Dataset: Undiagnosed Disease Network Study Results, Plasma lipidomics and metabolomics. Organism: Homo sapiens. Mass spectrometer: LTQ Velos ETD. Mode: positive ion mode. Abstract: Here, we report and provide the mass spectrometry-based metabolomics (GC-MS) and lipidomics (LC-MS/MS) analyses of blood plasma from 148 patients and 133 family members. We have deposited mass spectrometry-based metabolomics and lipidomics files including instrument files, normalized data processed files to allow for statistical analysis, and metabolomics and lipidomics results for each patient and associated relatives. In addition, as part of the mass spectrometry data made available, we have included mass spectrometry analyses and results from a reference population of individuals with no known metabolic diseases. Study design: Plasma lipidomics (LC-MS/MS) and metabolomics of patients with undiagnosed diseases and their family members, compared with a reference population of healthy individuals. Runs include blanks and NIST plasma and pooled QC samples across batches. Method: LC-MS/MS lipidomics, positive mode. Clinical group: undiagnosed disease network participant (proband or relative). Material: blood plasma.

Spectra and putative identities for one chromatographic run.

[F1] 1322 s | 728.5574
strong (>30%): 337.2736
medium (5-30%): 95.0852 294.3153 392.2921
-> Composition C41H79NO7P+; not identified further.
Fragment ions: 95.0852 C7H11+; 294.3153 C20H40N+; 337.2736 C21H37O3+; 392.2921 C20H43NO4P+

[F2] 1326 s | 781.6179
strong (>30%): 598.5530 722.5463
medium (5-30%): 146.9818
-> Ion C43H87N2NaO6P+, likely [M+Na]+ of C43H87N2O6P; structure open. Likely class: Sphingolipids.
Fragment ions: 146.9818 C2H5NaO4P+; 722.5463 C40H78NNaO6P+

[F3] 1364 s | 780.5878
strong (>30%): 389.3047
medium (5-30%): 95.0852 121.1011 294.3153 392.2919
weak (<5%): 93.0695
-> Composition C45H83NO7P+; not identified further. Likely class: Glycerophospholipids.
Fragment ions: 93.0695 C7H9+; 95.0852 C7H11+; 121.1011 C9H13+; 294.3153 C20H40N+; 389.3047 C25H41O3+; 392.2919 C20H43NO4P+

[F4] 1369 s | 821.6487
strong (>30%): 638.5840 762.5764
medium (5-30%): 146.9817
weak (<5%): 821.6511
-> Ion C46H91N2NaO6P+, likely [M+Na]+ of C46H91N2O6P; structure open. Likely class: Sphingolipids.
Fragment ions: 146.9817 C2H5NaO4P+; 762.5764 C43H82NNaO6P+; 821.6511 C46H91N2NaO6P+ precursor

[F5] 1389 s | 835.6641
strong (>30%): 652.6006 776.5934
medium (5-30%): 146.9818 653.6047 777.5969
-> [M+Na]+ of SM 42:2;O2, C47H93N2O6P.
Fragment ions: 146.9818 C2H5NaO4P+; 776.5934 C44H84NNaO6P+

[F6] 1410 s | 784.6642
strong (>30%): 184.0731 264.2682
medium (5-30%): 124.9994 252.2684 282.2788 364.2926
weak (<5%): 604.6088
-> hexosylceramide; HexCer 18:1;O2/22:0; C46H89NO8; [M+H]+.
Fragment ions: 252.2684 C17H34N+; 264.2682 C18H34N+; 282.2788 C18H36NO+

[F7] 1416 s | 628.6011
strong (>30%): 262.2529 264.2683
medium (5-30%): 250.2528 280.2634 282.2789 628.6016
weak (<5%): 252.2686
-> ceramide; Cer 42:3;O2; C42H79NO3; [M+H-H2O]+. Sum composition; the individual chains are not resolved.
Fragment ions: 250.2528 C17H32N+; 252.2686 C17H34N+; 262.2529 C18H32N+; 264.2683 C18H34N+; 280.2634 C18H34NO+; 282.2789 C18H36NO+; 628.6016 C42H78NO2+ precursor

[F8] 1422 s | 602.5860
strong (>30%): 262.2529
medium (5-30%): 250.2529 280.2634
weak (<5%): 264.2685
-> Composition C40H76NO2+; not identified further. Likely class: Fatty Acyls.
Fragment ions: 250.2529 C17H32N+; 262.2529 C18H32N+; 264.2685 C18H34N+; 280.2634 C18H34NO+

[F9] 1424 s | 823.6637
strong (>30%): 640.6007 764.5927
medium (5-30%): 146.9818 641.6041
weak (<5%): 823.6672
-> Ion C46H93N2NaO6P+, likely [M+Na]+ of C46H93N2O6P; structure open. Likely class: Sphingolipids.
Fragment ions: 146.9818 C2H5NaO4P+; 764.5927 C43H84NNaO6P+; 823.6672 C46H93N2NaO6P+ precursor

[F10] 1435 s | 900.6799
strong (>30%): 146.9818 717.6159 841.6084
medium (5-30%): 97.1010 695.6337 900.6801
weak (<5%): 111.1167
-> Ion C52H96NNaO7P+, likely [M+Na]+ of C52H96NO7P; structure open. Likely class: Glycerophospholipids.
Fragment ions: 97.1010 C7H13+; 111.1167 C8H15+; 146.9818 C2H5NaO4P+; 841.6084 C49H87NaO7P+; 900.6801 C52H96NNaO7P+ precursor

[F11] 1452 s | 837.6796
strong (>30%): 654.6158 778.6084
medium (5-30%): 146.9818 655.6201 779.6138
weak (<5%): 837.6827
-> Ion C47H95N2NaO6P+, likely [M+Na]+ of C47H95N2O6P; structure open. Likely class: Sphingolipids.
Fragment ions: 146.9818 C2H5NaO4P+; 778.6084 C44H86NNaO6P+; 837.6827 C47H95N2NaO6P+ precursor

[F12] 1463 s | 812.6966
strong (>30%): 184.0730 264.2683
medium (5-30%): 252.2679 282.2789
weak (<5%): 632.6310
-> HexCer 18:1;O2/24:0, C48H93NO8, [M+H]+; hexosylceramide by its class-specific fragments.
Fragment ions: 252.2679 C17H34N+; 264.2683 C18H34N+; 282.2789 C18H36NO+; 632.6310 C42H82NO2+

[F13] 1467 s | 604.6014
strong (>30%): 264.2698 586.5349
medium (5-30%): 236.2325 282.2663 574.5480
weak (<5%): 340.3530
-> Fragments are those of a ceramide. Mass fits Cer 18:1;O2/22:0, C40H79NO3, as [M+H-H2O]+.

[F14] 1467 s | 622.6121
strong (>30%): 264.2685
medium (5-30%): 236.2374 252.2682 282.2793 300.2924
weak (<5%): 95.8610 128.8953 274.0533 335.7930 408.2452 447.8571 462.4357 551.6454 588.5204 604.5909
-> Level 3: Cer 18:1;O2/22:0 | C40H79NO3 | [M+H]+.
Fragment ions: 236.2374 C16H30N+; 252.2682 C17H34N+; 264.2685 C18H34N+; 282.2793 C18H36NO+

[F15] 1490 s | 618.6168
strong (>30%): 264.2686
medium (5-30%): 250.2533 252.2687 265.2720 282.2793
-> Lipid: Cer 18:1;O2/23:0 (C41H81NO3, [M+H-H2O]+).
Fragment ions: 250.2533 C17H32N+; 252.2687 C17H34N+; 264.2686 C18H34N+; 282.2793 C18H36NO+

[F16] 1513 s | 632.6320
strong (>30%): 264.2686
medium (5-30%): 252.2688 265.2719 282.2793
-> ceramide; Cer 18:1;O2/24:0; C42H83NO3; [M+H-H2O]+. Double-bond positions are not determined.
Fragment ions: 252.2688 C17H34N+; 264.2686 C18H34N+; 282.2793 C18H36NO+

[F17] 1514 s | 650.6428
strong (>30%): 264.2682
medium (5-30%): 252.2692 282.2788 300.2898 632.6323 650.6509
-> Level 3: Cer 18:1;O2/24:0 | C42H83NO3 | [M+H]+.
Fragment ions: 252.2692 C17H34N+; 264.2682 C18H34N+; 282.2788 C18H36NO+; 300.2898 C18H38NO2+; 632.6323 C42H82NO2+; 650.6509 C42H84NO3+ precursor

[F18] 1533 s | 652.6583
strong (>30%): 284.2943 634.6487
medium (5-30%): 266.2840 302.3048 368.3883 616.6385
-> Cer 42:0;O2, C42H85NO3, [M+H]+ (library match).
Fragment ions: 266.2840 C18H36N+; 284.2943 C18H38NO+; 302.3048 C18H40NO2+; 368.3883 C24H50NO+; 616.6385 C42H82NO+; 634.6487 C42H84NO2+

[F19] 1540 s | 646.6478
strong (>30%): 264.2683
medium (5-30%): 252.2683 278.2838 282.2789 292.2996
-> Head-group and chain ions give ceramide: Cer 18:1;O2/25:0, C43H85NO3, [M+H-H2O]+.
Fragment ions: 252.2683 C17H34N+; 264.2683 C18H34N+; 278.2838 C19H36N+; 282.2789 C18H36NO+; 292.2996 C20H38N+

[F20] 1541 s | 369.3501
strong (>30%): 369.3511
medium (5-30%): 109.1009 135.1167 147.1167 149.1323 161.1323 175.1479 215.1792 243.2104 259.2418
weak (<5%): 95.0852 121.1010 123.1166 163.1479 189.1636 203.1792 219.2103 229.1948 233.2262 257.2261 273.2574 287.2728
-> Composition C27H45+; not identified further.
Fragment ions: 95.0852 C7H11+; 109.1009 C8H13+; 121.1010 C9H13+; 123.1166 C9H15+; 135.1167 C10H15+; 147.1167 C11H15+; 149.1323 C11H17+; 161.1323 C12H17+; 163.1479 C12H19+; 175.1479 C13H19+; 189.1636 C14H21+; 203.1792 C15H23+; 215.1792 C16H23+; 219.2103 C16H27+; 229.1948 C17H25+; 233.2262 C17H29+; 243.2104 C18H27+; 257.2261 C19H29+; 259.2418 C19H31+; 273.2574 C20H33+; 287.2728 C21H35+; 369.3511 C27H45+ precursor

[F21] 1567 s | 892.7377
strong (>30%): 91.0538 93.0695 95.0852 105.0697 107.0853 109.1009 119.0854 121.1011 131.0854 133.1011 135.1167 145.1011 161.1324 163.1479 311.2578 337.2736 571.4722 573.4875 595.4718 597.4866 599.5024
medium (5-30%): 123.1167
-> triacylglycerol; TG 54:8; C57H94O6; [M+NH4]+. Only the total of carbons and double bonds is known.
Fragment ions: 91.0538 C7H7+; 93.0695 C7H9+; 95.0852 C7H11+; 105.0697 C8H9+; 107.0853 C8H11+; 109.1009 C8H13+; 119.0854 C9H11+; 121.1011 C9H13+; 123.1167 C9H15+; 131.0854 C10H11+; 133.1011 C10H13+; 135.1167 C10H15+; 145.1011 C11H13+; 161.1324 C12H17+; 163.1479 C12H19+; 311.2578 C19H35O3+; 337.2736 C21H37O3+; 571.4722 C37H63O4+; 573.4875 C37H65O4+; 595.4718 C39H63O4+; 597.4866 C39H65O4+; 599.5024 C39H67O4+

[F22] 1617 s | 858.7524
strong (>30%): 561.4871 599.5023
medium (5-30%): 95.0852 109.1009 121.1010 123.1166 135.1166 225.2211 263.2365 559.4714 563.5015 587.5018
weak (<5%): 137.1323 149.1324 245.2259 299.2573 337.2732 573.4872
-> Level 3: TG 51:4 | C54H96O6 | [M+NH4]+.
Fragment ions: 95.0852 C7H11+; 109.1009 C8H13+; 121.1010 C9H13+; 123.1166 C9H15+; 135.1166 C10H15+; 137.1323 C10H17+; 149.1324 C11H17+; 225.2211 C15H29O+; 245.2259 C18H29+; 263.2365 C18H31O+; 299.2573 C18H35O3+; 337.2732 C21H37O3+; 559.4714 C36H63O4+; 561.4871 C36H65O4+; 563.5015 C36H67O4+; 573.4872 C37H65O4+; 587.5018 C38H67O4+; 599.5023 C39H67O4+

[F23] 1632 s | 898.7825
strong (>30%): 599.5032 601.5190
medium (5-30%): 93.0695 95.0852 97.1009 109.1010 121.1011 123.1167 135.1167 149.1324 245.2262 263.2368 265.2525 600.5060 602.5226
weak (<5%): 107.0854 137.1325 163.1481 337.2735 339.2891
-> [M+NH4]+ of TG 54:5, C57H100O6 (rule-based lipid annotation).
Fragment ions: 93.0695 C7H9+; 95.0852 C7H11+; 97.1009 C7H13+; 107.0854 C8H11+; 109.1010 C8H13+; 121.1011 C9H13+; 123.1167 C9H15+; 135.1167 C10H15+; 137.1325 C10H17+; 149.1324 C11H17+; 163.1481 C12H19+; 245.2262 C18H29+; 263.2368 C18H31O+; 265.2525 C18H33O+; 337.2735 C21H37O3+; 339.2891 C21H39O3+; 599.5032 C39H67O4+; 601.5190 C39H69O4+

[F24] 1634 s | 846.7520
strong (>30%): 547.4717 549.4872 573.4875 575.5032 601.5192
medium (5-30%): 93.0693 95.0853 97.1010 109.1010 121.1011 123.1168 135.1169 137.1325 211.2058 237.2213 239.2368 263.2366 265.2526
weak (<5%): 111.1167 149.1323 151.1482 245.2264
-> triacylglycerol; TG 50:3; C53H96O6; [M+NH4]+.
Fragment ions: 93.0693 C7H9+; 95.0853 C7H11+; 97.1010 C7H13+; 109.1010 C8H13+; 111.1167 C8H15+; 121.1011 C9H13+; 123.1168 C9H15+; 135.1169 C10H15+; 137.1325 C10H17+; 149.1323 C11H17+; 151.1482 C11H19+; 211.2058 C14H27O+; 237.2213 C16H29O+; 239.2368 C16H31O+; 245.2264 C18H29+; 263.2366 C18H31O+; 265.2526 C18H33O+; 547.4717 C35H63O4+; 549.4872 C35H65O4+; 573.4875 C37H65O4+; 575.5032 C37H67O4+; 601.5192 C39H69O4+

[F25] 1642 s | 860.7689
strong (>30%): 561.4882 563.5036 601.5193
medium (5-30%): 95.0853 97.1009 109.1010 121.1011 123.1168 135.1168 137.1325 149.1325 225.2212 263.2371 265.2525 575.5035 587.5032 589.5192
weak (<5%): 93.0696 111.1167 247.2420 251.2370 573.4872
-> Level 3: TG 51:3 | C54H98O6 | [M+NH4]+.
Fragment ions: 93.0696 C7H9+; 95.0853 C7H11+; 97.1009 C7H13+; 109.1010 C8H13+; 111.1167 C8H15+; 121.1011 C9H13+; 123.1168 C9H15+; 135.1168 C10H15+; 137.1325 C10H17+; 149.1325 C11H17+; 225.2212 C15H29O+; 247.2420 C18H31+; 251.2370 C17H31O+; 263.2371 C18H31O+; 265.2525 C18H33O+; 561.4882 C36H65O4+; 563.5036 C36H67O4+; 573.4872 C37H65O4+; 575.5035 C37H67O4+; 587.5032 C38H67O4+; 589.5192 C38H69O4+; 601.5193 C39H69O4+
